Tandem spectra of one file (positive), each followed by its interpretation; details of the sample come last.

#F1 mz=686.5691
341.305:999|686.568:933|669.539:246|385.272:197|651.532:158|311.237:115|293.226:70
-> Lipid: DG 18:0_22:6 (C43H72O5, [M+NH4]+). Retention 484 s.
Assigned peaks: m/z 686.568 precursor; m/z 651.532 C43H71O4+; m/z 385.272 C25H37O3+; m/z 341.305 C21H41O3+; m/z 311.237 C22H31O+; m/z 293.226 C22H29+

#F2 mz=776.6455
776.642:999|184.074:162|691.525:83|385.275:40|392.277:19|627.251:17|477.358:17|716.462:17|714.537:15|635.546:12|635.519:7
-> ether phosphatidylcholine; PC O-36:0; C44H90NO7P; [M+H]+. Retention 484 s.
Assigned peaks: m/z 385.275 C25H37O3+; m/z 184.074 C5H15NO4P+

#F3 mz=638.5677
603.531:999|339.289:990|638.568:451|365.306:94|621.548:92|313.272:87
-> Lipid: DG 18:1_18:1 (C39H72O5, [M+NH4]+). Retention 488 s.
Assigned peaks: m/z 638.568 precursor; m/z 621.548 C39H73O5+; m/z 365.306 C23H41O3+; m/z 339.289 C21H39O3+

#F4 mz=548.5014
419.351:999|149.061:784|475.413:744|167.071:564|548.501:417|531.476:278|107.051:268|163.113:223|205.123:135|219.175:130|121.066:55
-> Ion formula C35H66NO3+; adduct and structure open. Likely class: Fatty Acyls. Retention 493 s.
Assigned peaks: m/z 548.501 precursor; m/z 531.476 C35H63O3+; m/z 475.413 C31H55O3+; m/z 419.351 C27H47O3+; m/z 219.175 C15H23O+; m/z 205.123 C13H17O2+; m/z 167.071 C9H11O3+; m/z 163.113 C11H15O+; m/z 149.061 C9H9O2+; m/z 121.066 C8H9O+

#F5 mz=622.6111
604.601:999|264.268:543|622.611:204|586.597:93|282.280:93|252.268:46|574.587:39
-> Lipid: Cer 18:1;O2/22:0 (C40H79NO3, [M+H]+). Retention 513 s.
Assigned peaks: m/z 622.611 precursor; m/z 604.601 C40H78NO2+; m/z 282.280 C18H36NO+; m/z 264.268 C18H34N+; m/z 252.268 C17H34N+

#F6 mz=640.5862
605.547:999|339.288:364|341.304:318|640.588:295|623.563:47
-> Fragments are those of a diacylglycerol. Mass fits DG 18:0_18:1, C39H74O5, as [M+NH4]+. Retention 513 s.
Assigned peaks: m/z 640.588 precursor; m/z 623.563 C39H75O5+; m/z 605.547 C39H73O4+; m/z 341.304 C21H41O3+; m/z 339.288 C21H39O3+

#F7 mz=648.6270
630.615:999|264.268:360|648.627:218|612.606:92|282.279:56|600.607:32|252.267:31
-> ceramide; Cer 18:1;O2/24:1; C42H81NO3; [M+H]+. Retention 514 s.
Assigned peaks: m/z 648.627 precursor; m/z 612.606 C42H78NO+; m/z 282.279 C18H36NO+; m/z 264.268 C18H34N+

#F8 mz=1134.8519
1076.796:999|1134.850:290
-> Unassigned. Retention 548 s.

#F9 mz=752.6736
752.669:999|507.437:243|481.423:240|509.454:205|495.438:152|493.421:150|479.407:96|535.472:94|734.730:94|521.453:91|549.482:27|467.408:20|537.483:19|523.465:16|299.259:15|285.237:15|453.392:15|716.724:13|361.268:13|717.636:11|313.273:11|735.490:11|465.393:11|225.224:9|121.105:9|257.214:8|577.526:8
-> triacylglycerol; TG 43:1; C46H86O6; [M+NH4]+. Retention 585 s.
Assigned peaks: m/z 752.669 precursor; m/z 535.472 C34H63O4+; m/z 467.408 C29H55O4+; m/z 465.393 C29H53O4+; m/z 313.273 C19H37O3+; m/z 299.259 C18H35O3+

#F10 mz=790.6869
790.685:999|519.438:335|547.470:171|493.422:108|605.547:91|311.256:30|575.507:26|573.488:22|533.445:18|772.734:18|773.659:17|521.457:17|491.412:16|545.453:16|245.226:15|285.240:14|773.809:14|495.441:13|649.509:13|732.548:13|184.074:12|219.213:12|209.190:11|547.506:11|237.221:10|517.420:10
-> Level 3: TG 46:3 | C49H88O6 | [M+NH4]+. Retention 588 s.
Assigned peaks: m/z 790.685 precursor; m/z 575.507 C37H67O4+; m/z 573.488 C37H65O4+; m/z 547.470 C35H63O4+; m/z 521.457 C33H61O4+; m/z 519.438 C33H59O4+; m/z 491.412 C31H55O4+; m/z 245.226 C18H29+

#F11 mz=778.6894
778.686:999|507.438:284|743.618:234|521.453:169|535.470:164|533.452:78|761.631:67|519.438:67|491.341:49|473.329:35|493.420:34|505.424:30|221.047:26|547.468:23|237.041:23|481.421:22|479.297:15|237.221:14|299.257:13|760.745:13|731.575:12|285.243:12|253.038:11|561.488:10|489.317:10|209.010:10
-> Level 3: TG 45:2 | C48H88O6 | [M+NH4]+. Retention 590 s.
Assigned peaks: m/z 778.686 precursor; m/z 535.470 C34H63O4+; m/z 505.424 C32H57O4+; m/z 299.257 C18H35O3+; m/z 285.243 C17H33O3+; m/z 237.221 C16H29O+

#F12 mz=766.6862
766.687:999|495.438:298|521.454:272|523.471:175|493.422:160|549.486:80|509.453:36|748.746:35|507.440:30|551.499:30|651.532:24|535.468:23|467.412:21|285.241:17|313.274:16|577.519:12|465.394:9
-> Level 3: TG 44:1 | C47H88O6 | [M+NH4]+. Retention 595 s.
Assigned peaks: m/z 766.687 precursor; m/z 549.486 C35H65O4+; m/z 523.471 C33H63O4+; m/z 521.454 C33H61O4+; m/z 507.440 C32H59O4+; m/z 495.438 C31H59O4+; m/z 467.412 C29H55O4+; m/z 313.274 C19H37O3+; m/z 285.241 C17H33O3+

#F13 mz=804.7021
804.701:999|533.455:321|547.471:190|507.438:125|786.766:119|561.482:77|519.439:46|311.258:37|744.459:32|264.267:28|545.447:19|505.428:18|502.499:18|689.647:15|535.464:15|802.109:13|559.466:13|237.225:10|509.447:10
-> Level 3: TG 47:3 | C50H90O6 | [M+NH4]+. Retention 596 s.
Assigned peaks: m/z 804.701 precursor; m/z 689.647 C45H85O4+; m/z 547.471 C35H63O4+; m/z 533.455 C34H61O4+; m/z 519.439 C33H59O4+; m/z 505.428 C32H57O4+; m/z 502.499 C34H64NO+; m/z 311.258 C19H35O3+

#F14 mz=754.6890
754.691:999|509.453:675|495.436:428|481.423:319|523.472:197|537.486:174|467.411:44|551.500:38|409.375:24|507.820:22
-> triacylglycerol; TG 43:0; C46H88O6; [M+NH4]+. Retention 597 s.
Assigned peaks: m/z 754.691 precursor; m/z 537.486 C34H65O4+; m/z 523.472 C33H63O4+; m/z 481.423 C30H57O4+; m/z 467.411 C29H55O4+

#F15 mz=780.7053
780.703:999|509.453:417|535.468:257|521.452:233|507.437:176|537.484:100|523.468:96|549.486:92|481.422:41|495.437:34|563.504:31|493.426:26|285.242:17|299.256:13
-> Level 3: TG 45:1 | C48H90O6 | [M+NH4]+. Retention 600 s.
Assigned peaks: m/z 780.703 precursor; m/z 563.504 C36H67O4+; m/z 549.486 C35H65O4+; m/z 493.426 C31H57O4+; m/z 285.242 C17H33O3+

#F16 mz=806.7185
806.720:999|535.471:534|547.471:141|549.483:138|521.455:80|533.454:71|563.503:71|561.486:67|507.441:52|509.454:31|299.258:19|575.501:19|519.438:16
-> triacylglycerol; TG 47:2; C50H92O6; [M+NH4]+. Sum composition; the individual chains are not resolved. Retention 605 s.
Assigned peaks: m/z 806.720 precursor; m/z 563.503 C36H67O4+; m/z 561.486 C36H65O4+; m/z 547.471 C35H63O4+; m/z 535.471 C34H63O4+; m/z 533.454 C34H61O4+; m/z 521.455 C33H61O4+; m/z 509.454 C32H61O4+; m/z 507.441 C32H59O4+

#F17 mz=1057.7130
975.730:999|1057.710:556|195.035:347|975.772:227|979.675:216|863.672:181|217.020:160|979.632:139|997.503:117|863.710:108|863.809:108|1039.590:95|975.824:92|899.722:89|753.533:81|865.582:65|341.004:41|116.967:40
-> Unassigned. Retention 607 s.

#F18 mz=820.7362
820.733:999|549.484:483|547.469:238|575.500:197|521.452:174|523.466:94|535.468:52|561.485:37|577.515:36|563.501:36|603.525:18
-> Lipid: TG 48:2 (C51H94O6, [M+NH4]+). Retention 610 s.
Assigned peaks: m/z 820.733 precursor; m/z 563.501 C36H67O4+; m/z 561.485 C36H65O4+

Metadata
Species: Mus musculus
Sample metadata: method: positive ion mode; health: diabetic; genotype: db/db diabetic; material: Retina
Data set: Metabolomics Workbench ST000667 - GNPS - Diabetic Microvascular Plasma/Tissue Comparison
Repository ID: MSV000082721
